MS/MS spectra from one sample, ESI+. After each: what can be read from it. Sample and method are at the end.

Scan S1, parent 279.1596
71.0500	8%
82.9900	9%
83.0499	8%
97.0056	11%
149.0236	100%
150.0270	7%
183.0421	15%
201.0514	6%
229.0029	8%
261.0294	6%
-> Ion C16H23O4+, likely [M+H]+ of C16H22O4; structure open. Likely class: Benzene and substituted derivatives. RT = 100 s.
Chance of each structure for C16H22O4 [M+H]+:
10% Octyl hydrogen phthalate, CCCCCCCCOC(=O)c1ccccc1C(=O)O
6% Diisobutyl phthalate, CC(C)COC(=O)c1ccccc1C(=O)OCC(C)C
5% Dibutyl phthalate, CCCCOC(=O)c1ccccc1C(=O)OCCCC
79% something else
Assigned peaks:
71.0500 C4H7O+
83.0499 C5H7O+
149.0236 C8H5O3+

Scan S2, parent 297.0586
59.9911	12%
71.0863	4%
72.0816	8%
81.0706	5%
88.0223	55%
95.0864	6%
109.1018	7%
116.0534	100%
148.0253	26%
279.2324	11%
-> Level 3: C10H20N2S4 | [M+H]+ | Disulfiram or isomer | CCN(CC)C(=S)SSC(=S)N(CC)CC. RT = 146 s

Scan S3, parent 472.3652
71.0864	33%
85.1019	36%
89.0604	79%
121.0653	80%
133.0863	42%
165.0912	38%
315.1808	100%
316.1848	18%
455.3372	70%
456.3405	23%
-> Ion C26H50NO6+, likely [M+NH4]+ of C26H46O6; structure open. Likely class: Benzene and substituted derivatives. RT = 231 s.
Chance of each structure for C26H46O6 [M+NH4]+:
7% CCCCCCCC(C)(C)c1ccc(OCCOCCOCCOCCOCCO)cc1 (in silico)
6% CCCCCCCCCCc1ccc(OCCOCCOCCOCCOCCO)cc1 (in silico)
87% something else
Assigned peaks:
71.0864 C5H11+
85.1019 C6H13+
121.0653 C8H9O+
165.0912 C10H13O2+
315.1808 C16H27O6+
455.3372 C26H47O6+ (loss of NH3)

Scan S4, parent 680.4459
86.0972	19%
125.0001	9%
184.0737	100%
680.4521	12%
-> The ion is C34H67NO10P+. Likely class: Glycerophospholipids. RT = 292 s.
Assigned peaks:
86.0972 C5H12N+
125.0001 C2H6O4P+
680.4521 C34H67NO10P+ (precursor)

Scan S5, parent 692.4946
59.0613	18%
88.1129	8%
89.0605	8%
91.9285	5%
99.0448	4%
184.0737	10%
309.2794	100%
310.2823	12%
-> The ion is C34H71NNaO11+. Another ion of the same compound would help confirm this. RT = 306 s.
Assigned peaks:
88.1129 C5H14N+
89.0605 C4H9O2+
99.0448 C5H7O2+

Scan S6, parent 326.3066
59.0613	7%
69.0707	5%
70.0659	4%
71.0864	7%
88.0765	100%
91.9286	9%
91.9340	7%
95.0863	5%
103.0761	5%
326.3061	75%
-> Ion C20H40NO2+, likely [M+H]+ of C20H39NO2; structure open. RT = 341 s.
Chance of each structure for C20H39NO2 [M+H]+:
44% 1-morpholin-4-ylhexadecan-1-one, CCCCCCCCCCCCCCCC(=O)N1CCOCC1
56% something else
Assigned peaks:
69.0707 C5H9+
70.0659 C4H8N+
71.0864 C5H11+
88.0765 C4H10NO+
95.0863 C7H11+
103.0761 C5H11O2+
326.3061 C20H40NO2+ (precursor)

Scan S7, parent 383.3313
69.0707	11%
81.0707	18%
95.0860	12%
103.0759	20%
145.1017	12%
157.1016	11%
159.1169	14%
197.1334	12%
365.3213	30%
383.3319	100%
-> The ion is C27H43O+. Likely class: Steroids and steroid derivatives. RT = 393 s.
Chance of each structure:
6% 7alpha,12alpha-dihydroxy-5beta-cholestan-3-one, CC(C)CCCC(C)C1CCC2C3C(O)CC4CC(=O)CCC4(C)C3CC(O)C12C as [M+H-2H2O]+
5% CC(C)CCCC(C)C1CCC2C3=CC=C4CC(O)CCC4(C)C3=CCC21C as [M+H]+
3% alfacalcidol, C=C1C(=CC=C2CCCC3(C)C2CCC3C(C)CCCC(C)C)CC(O)CC1O as [M+H-H2O]+
86% something else
Assigned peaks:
69.0707 C5H9+
81.0707 C6H9+
95.0860 C7H11+
145.1017 C11H13+
157.1016 C12H13+
159.1169 C12H15+
197.1334 C15H17+
365.3213 C27H41+ (loss of H2O)
383.3319 C27H43O+ (precursor)

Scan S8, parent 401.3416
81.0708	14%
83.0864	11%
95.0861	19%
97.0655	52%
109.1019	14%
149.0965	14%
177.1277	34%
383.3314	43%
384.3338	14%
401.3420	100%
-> Tentative: 7-alpha-hydroxy-4-cholesten-3-one (C27H44O2, [M+H]+), OC1CC2=CC(=O)CCC2(C)C2CCC3(C)C(C(C)CCCC(C)C)CCC3C12, or a close isomer. The isomer 7alpha-Hydroxy-4-cholesten-3-one (CC(C)CCCC(C)C1CCC2C3C(O)C=C4CC(=O)CCC4(C)C3CCC12C) fits about as well. RT = 399 s.
Assigned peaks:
81.0708 C6H9+
83.0864 C6H11+
95.0861 C7H11+
97.0655 C6H9O+
109.1019 C8H13+
149.0965 C10H13O+
177.1277 C12H17O+
383.3314 C27H43O+ (loss of H2O)
401.3420 C27H45O2+ (precursor)

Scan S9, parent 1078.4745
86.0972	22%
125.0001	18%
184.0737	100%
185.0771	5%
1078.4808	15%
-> Not annotated. RT = 484 s

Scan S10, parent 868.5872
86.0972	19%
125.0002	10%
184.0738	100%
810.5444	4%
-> The ion is best explained as C51H83NO8P+. RT = 504 s.
Assigned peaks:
86.0972 C5H12N+
125.0002 C2H6O4P+
810.5444 C48H77NO7P+ (loss of C3H6O)

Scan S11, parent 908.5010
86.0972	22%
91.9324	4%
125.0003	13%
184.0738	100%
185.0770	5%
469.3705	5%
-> Not annotated. RT = 602 s

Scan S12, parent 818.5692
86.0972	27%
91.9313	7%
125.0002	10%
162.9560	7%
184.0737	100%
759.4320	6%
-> The ion is C47H81NO8P+. Likely class: Glycerophospholipids. RT = 675 s.
Assigned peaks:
86.0972 C5H12N+
125.0002 C2H6O4P+

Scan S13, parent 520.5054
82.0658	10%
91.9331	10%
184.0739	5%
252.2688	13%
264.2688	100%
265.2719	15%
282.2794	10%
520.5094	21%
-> Ion C34H66NO2+, likely [M+H-H2O]+ of C34H67NO3; structure open. Likely class: Sphingolipids. RT = 731 s.
Assigned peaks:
82.0658 C5H8N+
252.2688 C17H34N+
264.2688 C18H34N+
282.2794 C18H36NO+
520.5094 C34H66NO2+ (precursor)

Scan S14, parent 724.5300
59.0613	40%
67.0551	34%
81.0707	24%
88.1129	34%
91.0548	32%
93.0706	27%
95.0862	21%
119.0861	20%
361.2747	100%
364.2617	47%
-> The ion is C41H75NO7P+. RT = 763 s.
Assigned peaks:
67.0551 C5H7+
81.0707 C6H9+
88.1129 C5H14N+
91.0548 C7H7+
93.0706 C7H9+
95.0862 C7H11+
119.0861 C9H11+
361.2747 C23H37O3+
364.2617 C18H39NO4P+

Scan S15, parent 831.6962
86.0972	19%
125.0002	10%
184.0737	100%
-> The ion is C47H96N2O7P+. Another ion of the same compound would help confirm this. RT = 826 s.
Assigned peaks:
86.0972 C5H12N+
125.0002 C2H6O4P+

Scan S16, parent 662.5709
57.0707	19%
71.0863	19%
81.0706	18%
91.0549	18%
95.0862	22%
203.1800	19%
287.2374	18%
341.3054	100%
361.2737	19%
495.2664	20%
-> [M+NH4]+ of C41H72O5. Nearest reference: DG 18:0_20:4; the fit is partial. RT = 839 s.
Assigned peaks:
91.0549 C7H7+
95.0862 C7H11+
203.1800 C15H23+
287.2374 C20H31O+
341.3054 C21H41O3+
361.2737 C23H37O3+

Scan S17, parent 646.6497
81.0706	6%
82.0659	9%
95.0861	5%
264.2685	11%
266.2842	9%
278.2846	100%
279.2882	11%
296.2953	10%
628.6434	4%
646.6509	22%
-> Ion C43H84NO2+, likely [M+H-H2O]+ of C43H85NO3; structure open. Likely class: Sphingolipids. RT = 910 s.
Assigned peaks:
81.0706 C6H9+
82.0659 C5H8N+
95.0861 C7H11+
264.2685 C18H34N+
266.2842 C18H36N+
278.2846 C19H36N+
296.2953 C19H38NO+
628.6434 C43H82NO+ (loss of H2O)
646.6509 C43H84NO2+ (precursor)

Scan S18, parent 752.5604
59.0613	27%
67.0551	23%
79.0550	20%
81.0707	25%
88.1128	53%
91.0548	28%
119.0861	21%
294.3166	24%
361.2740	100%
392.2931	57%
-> The ion is C43H79NO7P+. Likely class: Glycerophospholipids. RT = 1024 s.
Assigned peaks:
67.0551 C5H7+
79.0550 C6H7+
81.0707 C6H9+
88.1128 C5H14N+
91.0548 C7H7+
119.0861 C9H11+
294.3166 C20H40N+
361.2740 C23H37O3+
392.2931 C20H43NO4P+

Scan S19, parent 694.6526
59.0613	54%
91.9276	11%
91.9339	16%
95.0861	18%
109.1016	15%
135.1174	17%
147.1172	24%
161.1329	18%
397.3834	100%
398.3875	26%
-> Ion C47H84NO2+, likely [M+NH4]+ of C47H80O2; structure open. Likely class: Steroids and steroid derivatives. RT = 1035 s.
Chance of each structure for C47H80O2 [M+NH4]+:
14% CCCCCCCCC=CCC=CCCCCC(=O)OC1CCC2(C)C(=CCC3C2CCC2(C)C(C(C)CCC(CC)C(C)C)CCC32)C1 (in silico)
86% something else
Assigned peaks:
95.0861 C7H11+
109.1016 C8H13+
135.1174 C10H15+
147.1172 C11H15+
161.1329 C12H17+
397.3834 C29H49+

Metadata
Organism: Homo sapiens
Instrument: Q-Exactive
Preparation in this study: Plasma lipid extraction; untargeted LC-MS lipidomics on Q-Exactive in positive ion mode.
Clinical group: early-stage lung cancer
Method: positive mode LC-MS, Q-Exactive
Material: plasma
Project: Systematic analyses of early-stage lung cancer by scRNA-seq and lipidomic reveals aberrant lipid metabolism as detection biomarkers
